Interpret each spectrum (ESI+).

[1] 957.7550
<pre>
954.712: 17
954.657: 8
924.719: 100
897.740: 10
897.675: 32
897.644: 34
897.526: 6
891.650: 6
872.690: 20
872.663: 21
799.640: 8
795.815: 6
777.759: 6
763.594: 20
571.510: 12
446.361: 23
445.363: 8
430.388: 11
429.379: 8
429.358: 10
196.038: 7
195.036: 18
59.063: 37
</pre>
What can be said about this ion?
No confident match or formula. It comes off at 587 s.

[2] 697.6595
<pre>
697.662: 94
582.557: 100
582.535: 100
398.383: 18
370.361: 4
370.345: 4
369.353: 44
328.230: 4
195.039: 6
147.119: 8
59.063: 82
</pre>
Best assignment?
Not annotated. It comes off at 672 s.

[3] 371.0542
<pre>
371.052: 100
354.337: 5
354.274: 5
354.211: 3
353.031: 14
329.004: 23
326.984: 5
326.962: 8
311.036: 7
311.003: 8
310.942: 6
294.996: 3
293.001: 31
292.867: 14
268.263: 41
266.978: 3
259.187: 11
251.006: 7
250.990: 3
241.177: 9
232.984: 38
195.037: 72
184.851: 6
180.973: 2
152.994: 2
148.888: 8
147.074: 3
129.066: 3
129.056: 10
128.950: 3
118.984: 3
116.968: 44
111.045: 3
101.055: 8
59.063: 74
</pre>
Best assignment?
No confident match or formula. It comes off at 1156 s.

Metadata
Source: Homo sapiens
Sample: treatment: electroconvulsive therapy; material: blood plasma; time: baseline before first ECT; method: QTOF positive mode; clinical group: treatment-resistant depression
Data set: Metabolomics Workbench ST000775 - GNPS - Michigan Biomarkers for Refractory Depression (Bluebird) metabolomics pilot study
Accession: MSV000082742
